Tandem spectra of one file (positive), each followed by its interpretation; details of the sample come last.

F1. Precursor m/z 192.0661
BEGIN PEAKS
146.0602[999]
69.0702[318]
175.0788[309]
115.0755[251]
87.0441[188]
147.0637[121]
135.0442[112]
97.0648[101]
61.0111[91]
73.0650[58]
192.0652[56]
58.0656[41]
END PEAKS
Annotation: C10H10NO3+; most likely C10H9NO3 as [M+H]+. No structure assigned. Likely class: Indoles and derivatives. (p = 0.94). Elutes at 103 s.
Fragment ions: 192.0652 C10H10NO3+ (precursor); 146.0602 C9H8NO+; 135.0442 C8H7O2+; 87.0441 C4H7O2+

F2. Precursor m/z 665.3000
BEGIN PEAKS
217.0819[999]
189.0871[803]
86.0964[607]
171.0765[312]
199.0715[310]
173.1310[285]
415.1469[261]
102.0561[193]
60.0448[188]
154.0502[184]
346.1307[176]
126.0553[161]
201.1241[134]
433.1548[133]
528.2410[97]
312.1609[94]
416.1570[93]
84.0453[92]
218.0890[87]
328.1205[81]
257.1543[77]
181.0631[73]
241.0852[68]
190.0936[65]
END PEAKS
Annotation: C26H45N6O14+; most likely C26H44N6O14 as [M+H]+. No structure assigned. Likely class: Polypeptides. (p = 0.92). Elutes at 74 s.
Fragment ions: 528.2410 C20H38N3O13+; 416.1570 C18H26NO10+; 328.1205 C19H14N5O+; 312.1609 C19H22NO3+; 257.1543 C17H21O2+; 241.0852 C15H13O3+; 218.0890 C6H12N5O4+; 217.0819 C8H13N2O5+; 201.1241 C9H17N2O3+; 199.0715 C8H11N2O4+; 190.0936 C5H12N5O3+; 189.0871 C7H13N2O4+; 171.0765 C7H11N2O3+; 154.0502 C7H8NO3+; 126.0553 C6H8NO2+; 86.0964 C5H12N+; 84.0453 C4H6NO+; 60.0448 C2H6NO+

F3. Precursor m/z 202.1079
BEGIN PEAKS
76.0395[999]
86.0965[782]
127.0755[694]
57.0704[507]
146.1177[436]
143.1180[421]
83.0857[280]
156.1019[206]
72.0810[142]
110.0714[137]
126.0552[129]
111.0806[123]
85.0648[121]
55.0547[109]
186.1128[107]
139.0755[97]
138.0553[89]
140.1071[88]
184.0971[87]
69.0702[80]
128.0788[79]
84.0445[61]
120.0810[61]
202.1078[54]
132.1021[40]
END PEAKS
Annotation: Composition C9H16NO4+; not identified further. Likely class: Carboxylic acids and derivatives. (p = 0.99). Elutes at 106 s.
Fragment ions: 202.1078 C9H16NO4+ (precursor); 184.0971 C9H14NO3+; 156.1019 C8H14NO2+; 146.1177 C7H16NO2+; 140.1071 C8H14NO+; 139.0755 C8H11O2+; 138.0553 C7H8NO2+; 132.1021 C6H14NO2+; 127.0755 C7H11O2+; 126.0552 C6H8NO2+; 120.0810 C8H10N+; 111.0806 C7H11O+; 86.0965 C5H12N+; 85.0648 C5H9O+; 84.0445 C4H6NO+; 83.0857 C6H11+; 76.0395 C2H6NO2+; 72.0810 C4H10N+; 69.0702 C5H9+; 57.0704 C4H9+; 55.0547 C4H7+

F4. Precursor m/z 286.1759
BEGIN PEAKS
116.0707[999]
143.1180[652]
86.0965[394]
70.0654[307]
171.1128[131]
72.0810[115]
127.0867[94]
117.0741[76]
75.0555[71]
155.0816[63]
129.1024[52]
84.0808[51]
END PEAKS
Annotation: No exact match. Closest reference: Leucylproline, CC(C)CC(N)C(=O)N1CCCC1C(=O)O ([M+H]+ 229.1547), shifted by +57.0215 (+C2H3NO). Formula C13H23N3O4, [M+H]+. The formula is firmer than the structure. Elutes at 96 s.
Fragment ions: 143.1180 C7H15N2O+; 129.1024 C6H13N2O+; 127.0867 C6H11N2O+; 116.0707 C5H10NO2+; 86.0965 C5H12N+; 84.0808 C5H10N+; 72.0810 C4H10N+; 70.0654 C4H8N+

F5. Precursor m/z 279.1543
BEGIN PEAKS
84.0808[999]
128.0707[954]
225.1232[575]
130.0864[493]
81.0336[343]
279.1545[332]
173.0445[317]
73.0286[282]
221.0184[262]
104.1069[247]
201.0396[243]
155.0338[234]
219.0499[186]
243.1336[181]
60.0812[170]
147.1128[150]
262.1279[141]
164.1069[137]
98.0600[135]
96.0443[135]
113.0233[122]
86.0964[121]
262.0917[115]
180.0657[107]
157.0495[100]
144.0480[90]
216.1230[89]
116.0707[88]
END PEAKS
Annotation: C11H23N2O6+; most likely C11H22N2O6 as [M+H]+. No structure assigned. (p = 0.94). Elutes at 18 s.
Ranked candidates for C11H22N2O6 [M+H]+: NC(CCCCNCC(=O)C(O)C(O)CO)C(=O)O 40%; NC(CCCCNCC1(O)OCC(O)C1O)C(=O)O 23%; none of these 37%
Fragment ions: 279.1545 C11H23N2O6+ (precursor); 262.1279 C11H20NO6+; 243.1336 C11H19N2O4+; 225.1232 C11H17N2O3+; 216.1230 C10H18NO4+; 180.0657 C9H10NO3+; 164.1069 C10H14NO+; 147.1128 C6H15N2O2+; 130.0864 C6H12NO2+; 128.0707 C6H10NO2+; 116.0707 C5H10NO2+; 113.0233 C5H5O3+; 104.1069 C5H14NO+; 98.0600 C5H8NO+; 96.0443 C5H6NO+; 86.0964 C5H12N+; 84.0808 C5H10N+; 81.0336 C5H5O+; 73.0286 C3H5O2+; 60.0812 C3H10N+

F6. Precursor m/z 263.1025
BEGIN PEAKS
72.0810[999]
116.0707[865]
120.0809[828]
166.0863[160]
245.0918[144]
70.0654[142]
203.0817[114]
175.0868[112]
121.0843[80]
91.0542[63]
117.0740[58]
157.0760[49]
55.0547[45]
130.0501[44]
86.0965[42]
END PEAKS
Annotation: C13H15N2O4+; most likely C13H14N2O4 as [M+H]+. No structure assigned. (p = 0.76). Elutes at 109 s.
Ranked candidates for C13H14N2O4 [M+H]+: CC(=O)N1C(C(=O)O)CC2(O)c3ccccc3NC12 28%; O=C(O)CC1NC(=O)C(Cc2ccccc2)NC1=O 5%; 2-acetamido-3-(5-hydroxy-1H-indol-3-yl)propanoic acid, CC(=O)NC(Cc1c[nH]c2ccc(O)cc12)C(=O)O 4%; none of these 63%
Fragment ions: 245.0918 C13H13N2O3+; 203.0817 C11H11N2O2+; 175.0868 C10H11N2O+; 166.0863 C9H12NO2+; 157.0760 C10H9N2+; 130.0501 C5H8NO3+; 120.0809 C8H10N+; 116.0707 C5H10NO2+; 91.0542 C7H7+; 72.0810 C4H10N+; 70.0654 C4H8N+; 55.0547 C4H7+

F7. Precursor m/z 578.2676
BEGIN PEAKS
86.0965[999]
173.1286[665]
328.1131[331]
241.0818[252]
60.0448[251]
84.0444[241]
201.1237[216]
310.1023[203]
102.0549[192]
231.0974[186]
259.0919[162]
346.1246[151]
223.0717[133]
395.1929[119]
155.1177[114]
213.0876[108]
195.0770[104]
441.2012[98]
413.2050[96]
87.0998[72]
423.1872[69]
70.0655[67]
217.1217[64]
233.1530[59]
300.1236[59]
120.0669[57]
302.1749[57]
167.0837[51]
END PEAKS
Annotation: C23H40N5O12+; most likely C23H39N5O12 as [M+H]+. No structure assigned. Likely class: Polypeptides. (p = 0.95). Elutes at 66 s.
Ranked candidates for C23H39N5O12 [M+H]+: CCC(C)C(NC(=O)C(CO)NC(=O)C(CCC(=O)O)NC(=O)C(N)CCC(=O)O)C(=O)NC(C(=O)O)C(C)O (in silico) 10%; none of these 90%
Fragment ions: 423.1872 C18H31O11+; 346.1246 C13H20N3O8+; 328.1131 C13H18N3O7+; 310.1023 C13H16N3O6+; 302.1749 C18H24NO3+; 259.0919 C10H15N2O6+; 241.0818 C10H13N2O5+; 233.1530 C15H21O2+; 231.0974 C9H15N2O5+; 223.0717 C10H11N2O4+; 217.1217 C14H17O2+; 213.0876 C9H13N2O4+; 201.1237 C9H17N2O3+; 195.0770 C9H11N2O3+; 173.1286 C8H17N2O2+; 155.1177 C8H15N2O+; 102.0549 C4H8NO2+; 86.0965 C5H12N+; 84.0444 C4H6NO+; 70.0655 C4H8N+; 60.0448 C2H6NO+

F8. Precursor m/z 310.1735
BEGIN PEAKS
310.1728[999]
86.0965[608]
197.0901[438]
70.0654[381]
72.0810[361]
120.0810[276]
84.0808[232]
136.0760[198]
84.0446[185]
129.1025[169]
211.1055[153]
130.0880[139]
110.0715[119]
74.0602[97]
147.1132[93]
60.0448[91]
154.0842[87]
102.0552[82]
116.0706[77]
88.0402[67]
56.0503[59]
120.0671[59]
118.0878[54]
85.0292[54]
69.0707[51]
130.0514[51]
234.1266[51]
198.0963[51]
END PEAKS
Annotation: C13H25N3NaO4+; most likely C13H25N3O4 as [M+Na]+. No structure assigned. (p = 0.91). Elutes at 111 s.
Fragment ions: 310.1728 C13H25N3NaO4+ (precursor); 211.1055 C8H16N2NaO3+; 197.0901 C7H14N2NaO3+; 154.0842 C6H13NNaO2+; 147.1132 C6H15N2O2+; 136.0760 C8H10NO+; 129.1025 C6H13N2O+; 120.0810 C8H10N+; 116.0706 C5H10NO2+; 110.0715 C5H8N3+; 102.0552 C4H8NO2+; 88.0402 C3H6NO2+; 86.0965 C5H12N+; 85.0292 C4H5O2+; 84.0808 C5H10N+; 84.0446 C4H6NO+; 74.0602 C3H8NO+; 72.0810 C4H10N+; 70.0654 C4H8N+; 69.0707 C5H9+; 60.0448 C2H6NO+; 56.0503 C3H6N+

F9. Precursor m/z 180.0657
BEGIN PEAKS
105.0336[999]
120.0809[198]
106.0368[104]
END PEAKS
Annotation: C9H9NO3, seen as [M+H]+; assigned to Hippuric acid, O=C(O)CNC(=O)c1ccccc1. Likely class: Benzene and substituted derivatives. (p = 0.91). Elutes at 91 s.
Ranked candidates for C9H9NO3 [M+H]+: Hippuric acid, O=C(O)CNC(=O)c1ccccc1 91%; none of these 9%
Fragment ions: 105.0336 C7H5O+ benzoyl

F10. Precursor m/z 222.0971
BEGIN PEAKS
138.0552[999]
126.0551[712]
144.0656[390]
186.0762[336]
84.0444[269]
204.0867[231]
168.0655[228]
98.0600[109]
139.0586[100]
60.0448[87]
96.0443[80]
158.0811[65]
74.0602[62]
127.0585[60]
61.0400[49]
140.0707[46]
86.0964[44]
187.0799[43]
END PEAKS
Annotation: Putatively N-acetylglucosamine (C8H15NO6, [M+H]+): CC(=O)NC1C(O)OC(CO)C(O)C1O Alternative with the same formula: N-Acetyl-D-Mannosamine (CC(=O)NC(C=O)C(O)C(O)C(O)CO). Belongs to Organooxygen compounds. Elutes at 23 s.
Fragment ions: 204.0867 C8H14NO5+; 186.0762 C8H12NO4+; 168.0655 C8H10NO3+; 144.0656 C6H10NO3+; 138.0552 C7H8NO2+; 126.0551 C6H8NO2+; 98.0600 C5H8NO+; 96.0443 C5H6NO+; 84.0444 C4H6NO+; 60.0448 C2H6NO+

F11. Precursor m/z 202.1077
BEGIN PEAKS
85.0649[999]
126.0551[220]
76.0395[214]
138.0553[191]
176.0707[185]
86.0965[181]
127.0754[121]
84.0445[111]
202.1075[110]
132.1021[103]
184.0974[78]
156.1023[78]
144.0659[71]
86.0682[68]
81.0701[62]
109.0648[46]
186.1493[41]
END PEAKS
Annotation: Composition C9H16NO4+; not identified further. Likely class: Carboxylic acids and derivatives. (p = 1.00). Elutes at 82 s.
Fragment ions: 202.1075 C9H16NO4+ (precursor); 184.0974 C9H14NO3+; 156.1023 C8H14NO2+; 144.0659 C6H10NO3+; 138.0553 C7H8NO2+; 132.1021 C6H14NO2+; 127.0754 C7H11O2+; 126.0551 C6H8NO2+; 109.0648 C7H9O+; 86.0965 C5H12N+; 85.0649 C5H9O+; 84.0445 C4H6NO+; 81.0701 C6H9+; 76.0395 C2H6NO2+

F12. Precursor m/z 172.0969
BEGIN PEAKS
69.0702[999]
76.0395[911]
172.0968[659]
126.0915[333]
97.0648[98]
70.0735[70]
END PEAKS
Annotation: Composition C8H14NO3+; not identified further. Likely class: Carboxylic acids and derivatives. (p = 1.00). Elutes at 113 s.
Fragment ions: 172.0968 C8H14NO3+ (precursor); 126.0915 C7H12NO+; 97.0648 C6H9O+; 76.0395 C2H6NO2+; 69.0702 C5H9+

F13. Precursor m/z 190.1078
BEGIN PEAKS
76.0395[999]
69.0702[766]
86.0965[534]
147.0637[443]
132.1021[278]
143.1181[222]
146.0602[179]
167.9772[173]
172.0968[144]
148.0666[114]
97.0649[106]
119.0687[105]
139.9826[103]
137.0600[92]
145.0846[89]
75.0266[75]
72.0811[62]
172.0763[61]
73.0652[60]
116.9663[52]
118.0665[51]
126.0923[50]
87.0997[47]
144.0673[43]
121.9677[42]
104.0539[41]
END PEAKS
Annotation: Composition C8H16NO4+; not identified further. Likely class: Carboxylic acids and derivatives. (p = 0.98). Elutes at 59 s.
Fragment ions: 172.0968 C8H14NO3+; 137.0600 C8H9O2+; 132.1021 C6H14NO2+; 126.0923 C7H12NO+; 97.0649 C6H9O+; 86.0965 C5H12N+; 76.0395 C2H6NO2+; 73.0652 C4H9O+; 72.0811 C4H10N+; 69.0702 C5H9+

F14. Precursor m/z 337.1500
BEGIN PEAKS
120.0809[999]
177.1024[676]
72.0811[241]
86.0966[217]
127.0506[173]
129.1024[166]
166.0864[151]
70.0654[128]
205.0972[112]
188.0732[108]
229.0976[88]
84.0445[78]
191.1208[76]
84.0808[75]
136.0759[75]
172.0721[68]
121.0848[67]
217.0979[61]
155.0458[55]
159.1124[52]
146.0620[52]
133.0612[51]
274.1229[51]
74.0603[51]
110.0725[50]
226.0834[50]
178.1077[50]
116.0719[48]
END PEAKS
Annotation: C15H21N4O5+; most likely C15H20N4O5 as [M+H]+. No structure assigned. Likely class: Polypeptides. (p = 0.95). Elutes at 57 s.
Ranked candidates for C15H20N4O5 [M+H]+: NCC(=O)NC(Cc1ccccc1)C(=O)NCC(=O)NCC(=O)O 51%; none of these 49%
Fragment ions: 229.0976 C13H13N2O2+; 217.0979 C12H13N2O2+; 205.0972 C11H13N2O2+; 177.1024 C10H13N2O+; 172.0721 C6H10N3O3+; 166.0864 C9H12NO2+; 159.1124 C7H15N2O2+; 155.0458 C6H7N2O3+; 136.0759 C8H10NO+; 133.0612 C4H9N2O3+; 129.1024 C6H13N2O+; 127.0506 C5H7N2O2+; 120.0809 C8H10N+; 86.0966 C5H12N+; 84.0808 C5H10N+; 84.0445 C4H6NO+; 74.0603 C3H8NO+; 72.0811 C4H10N+; 70.0654 C4H8N+

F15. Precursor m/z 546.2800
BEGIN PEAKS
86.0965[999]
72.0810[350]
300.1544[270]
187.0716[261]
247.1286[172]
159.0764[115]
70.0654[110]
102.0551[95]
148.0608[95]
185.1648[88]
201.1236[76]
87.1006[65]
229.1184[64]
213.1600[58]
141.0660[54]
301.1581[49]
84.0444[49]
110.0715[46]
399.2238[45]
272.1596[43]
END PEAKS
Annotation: C23H40N5O10+; most likely C23H39N5O10 as [M+H]+. No structure assigned. Likely class: Carboxylic acids and derivatives. (p = 0.95). Elutes at 102 s.
Ranked candidates for C23H39N5O10 [M+H]+: CCC(C)C(NC(=O)C(CCC(=O)O)NC(=O)CN)C(=O)NC(C(=O)NC(CCC(=O)O)C(=O)O)C(C)C (in silico) 13%; none of these 87%
Fragment ions: 300.1544 C13H22N3O5+; 272.1596 C12H22N3O4+; 247.1286 C10H19N2O5+; 229.1184 C10H17N2O4+; 213.1600 C11H21N2O2+; 201.1236 C9H17N2O3+; 187.0716 C7H11N2O4+; 185.1648 C10H21N2O+; 159.0764 C6H11N2O3+; 148.0608 C5H10NO4+; 141.0660 C6H9N2O2+; 110.0715 C5H8N3+; 102.0551 C4H8NO2+; 86.0965 C5H12N+; 84.0444 C4H6NO+; 72.0810 C4H10N+; 70.0654 C4H8N+

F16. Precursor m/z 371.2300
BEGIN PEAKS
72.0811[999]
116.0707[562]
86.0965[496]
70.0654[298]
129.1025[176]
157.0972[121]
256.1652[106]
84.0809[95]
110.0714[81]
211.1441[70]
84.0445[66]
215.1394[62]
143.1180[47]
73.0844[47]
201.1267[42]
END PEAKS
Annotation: C17H31N4O5+; most likely C17H30N4O5 as [M+H]+. No structure assigned. Likely class: Polypeptides. (p = 0.97). Elutes at 113 s.
Ranked candidates for C17H30N4O5 [M+H]+: CC(C)C(N)C(=O)NCC(=O)NC(C(=O)N1CCCC1C(=O)O)C(C)C (in silico) 16%; CC(C)C(NC(=O)CN)C(=O)NC(C(=O)N1CCCC1C(=O)O)C(C)C (in silico) 4%; none of these 80%
Fragment ions: 256.1652 C12H22N3O3+; 215.1394 C10H19N2O3+; 211.1441 C11H19N2O2+; 201.1267 C14H17O+; 157.0972 C7H13N2O2+; 143.1180 C7H15N2O+; 129.1025 C6H13N2O+; 116.0707 C5H10NO2+; 110.0714 C5H8N3+; 86.0965 C5H12N+; 84.0809 C5H10N+; 84.0445 C4H6NO+; 72.0811 C4H10N+; 70.0654 C4H8N+

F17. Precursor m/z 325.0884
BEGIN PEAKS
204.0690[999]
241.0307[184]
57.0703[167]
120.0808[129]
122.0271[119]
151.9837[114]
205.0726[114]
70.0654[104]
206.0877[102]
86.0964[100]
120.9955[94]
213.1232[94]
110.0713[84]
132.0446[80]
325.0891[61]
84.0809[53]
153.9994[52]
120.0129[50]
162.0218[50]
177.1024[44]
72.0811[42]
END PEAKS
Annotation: C11H21N2O5S2+; most likely C11H20N2O5S2 as [M+H]+. No structure assigned. (p = 0.95). Elutes at 54 s.
Ranked candidates for C11H20N2O5S2 [M+H]+: CCCCC(=O)NC(CSSCC(N)C(=O)O)C(=O)O (in silico) 22%; none of these 78%
Fragment ions: 325.0891 C11H21N2O5S2+ (precursor); 241.0307 C6H13N2O4S2+; 213.1232 C10H17N2O3+; 204.0690 C8H14NO3S+; 177.1024 C10H13N2O+; 162.0218 C5H8NO3S+; 153.9994 C3H8NO2S2+; 151.9837 C3H6NO2S2+; 132.0446 C8H6NO+; 122.0271 C3H8NO2S+; 120.9955 C3H5O3S+; 120.0808 C8H10N+; 86.0964 C5H12N+; 84.0809 C5H10N+; 72.0811 C4H10N+; 70.0654 C4H8N+; 57.0703 C4H9+

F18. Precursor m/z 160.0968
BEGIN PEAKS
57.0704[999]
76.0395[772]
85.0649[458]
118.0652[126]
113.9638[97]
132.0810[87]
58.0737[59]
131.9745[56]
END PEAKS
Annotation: C7H14NO3+; most likely C7H13NO3 as [M+H]+. No structure assigned. Likely class: Carboxylic acids and derivatives. (p = 0.98). Elutes at 65 s.
Ranked candidates for C7H13NO3 [M+H]+: Gly-C5:0, CCCCC(=O)NCC(=O)O 30%; Isovalerylglycine, CC(C)CC(=O)NCC(=O)O 15%; 2-methylbutyrylglycine, CCC(C)C(=O)NCC(=O)O 5%; none of these 50%
Fragment ions: 85.0649 C5H9O+; 76.0395 C2H6NO2+; 57.0704 C4H9+

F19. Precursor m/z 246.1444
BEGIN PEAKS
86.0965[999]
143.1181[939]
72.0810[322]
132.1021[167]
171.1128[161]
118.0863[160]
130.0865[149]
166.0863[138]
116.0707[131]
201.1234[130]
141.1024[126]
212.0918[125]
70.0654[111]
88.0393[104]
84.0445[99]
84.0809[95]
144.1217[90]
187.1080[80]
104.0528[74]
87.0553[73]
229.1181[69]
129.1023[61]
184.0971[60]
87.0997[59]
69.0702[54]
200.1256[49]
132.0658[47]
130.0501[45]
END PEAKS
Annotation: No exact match. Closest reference: Gly-Ile, CCC(C)C(NC(=O)CN)C(=O)O ([M+H]+ 189.1234), shifted by +57.0215 (+C2H3NO). Likely C10H19N3O4, observed as [M+H]+. The scaffold is a hypothesis. Elutes at 35 s.
Fragment ions: 229.1181 C10H17N2O4+; 201.1234 C9H17N2O3+; 187.1080 C8H15N2O3+; 171.1128 C8H15N2O2+; 143.1181 C7H15N2O+; 141.1024 C7H13N2O+; 132.1021 C6H14NO2+; 130.0865 C6H12NO2+; 130.0501 C5H8NO3+; 129.1023 C6H13N2O+; 118.0863 C5H12NO2+; 116.0707 C5H10NO2+; 88.0393 C3H6NO2+; 86.0965 C5H12N+; 84.0809 C5H10N+; 84.0445 C4H6NO+; 72.0810 C4H10N+; 70.0654 C4H8N+; 69.0702 C5H9+

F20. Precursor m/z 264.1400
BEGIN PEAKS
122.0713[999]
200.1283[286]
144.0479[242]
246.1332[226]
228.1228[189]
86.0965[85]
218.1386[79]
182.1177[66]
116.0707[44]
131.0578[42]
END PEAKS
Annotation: Unknown. Elutes at 23 s.

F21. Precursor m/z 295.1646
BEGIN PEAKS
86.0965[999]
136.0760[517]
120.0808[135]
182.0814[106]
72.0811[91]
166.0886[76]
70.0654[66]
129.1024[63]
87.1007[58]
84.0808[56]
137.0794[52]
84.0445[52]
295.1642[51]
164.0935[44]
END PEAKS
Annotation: H-Leu-Tyr-OH, CC(C)CC(N)C(=O)NC(Cc1ccc(O)cc1)C(=O)O or a close isomer (C15H22N2O4, [M+H]+). Likely class: Carboxylic acids and derivatives. (p = 0.96). Elutes at 81 s.
Ranked candidates for C15H22N2O4 [M+H]+: H-Leu-Tyr-OH, CC(C)CC(N)C(=O)NC(Cc1ccc(O)cc1)C(=O)O 23%; Ile-Tyr, CCC(C)C(N)C(=O)NC(Cc1ccc(O)cc1)C(=O)O 7%; none of these 70%
Fragment ions: 295.1642 C15H23N2O4+ (precursor); 182.0814 C9H12NO3+; 136.0760 C8H10NO+; 129.1024 C6H13N2O+; 120.0808 C8H10N+; 86.0965 C5H12N+; 84.0808 C5H10N+; 84.0445 C4H6NO+; 72.0811 C4H10N+; 70.0654 C4H8N+

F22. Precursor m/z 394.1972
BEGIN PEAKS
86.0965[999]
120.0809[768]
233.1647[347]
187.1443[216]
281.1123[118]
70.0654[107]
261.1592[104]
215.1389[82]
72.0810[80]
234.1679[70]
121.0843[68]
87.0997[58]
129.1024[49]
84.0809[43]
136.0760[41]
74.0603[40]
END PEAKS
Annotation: C19H28N3O6+; most likely C19H27N3O6 as [M+H]+. No structure assigned. Likely class: Carboxylic acids and derivatives. (p = 0.97). Elutes at 113 s.
Ranked candidates for C19H27N3O6 [M+H]+: Ile-Phe-Asp, CCC(C)C(N)C(=O)NC(Cc1ccccc1)C(=O)NC(CC(=O)O)C(=O)O 51%; Leu-Phe-Asp, CC(C)CC(N)C(=O)NC(Cc1ccccc1)C(=O)NC(CC(=O)O)C(=O)O 9%; none of these 40%
Fragment ions: 281.1123 C13H17N2O5+; 261.1592 C15H21N2O2+; 233.1647 C14H21N2O+; 215.1389 C10H19N2O3+; 187.1443 C9H19N2O2+; 136.0760 C8H10NO+; 129.1024 C6H13N2O+; 120.0809 C8H10N+; 86.0965 C5H12N+; 84.0809 C5H10N+; 74.0603 C3H8NO+; 72.0810 C4H10N+; 70.0654 C4H8N+

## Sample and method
Organism: Mus musculus
MS platform: Q Exactive
Sample metadata: medium: high-fat diet; time: age 10.5 weeks; treatment: intermittent hypoxia and hypercapnia; genotype: Ldlr knockout; method: RPLC positive mode Q Exactive; material: feces; health: obstructive sleep apnea model
Study: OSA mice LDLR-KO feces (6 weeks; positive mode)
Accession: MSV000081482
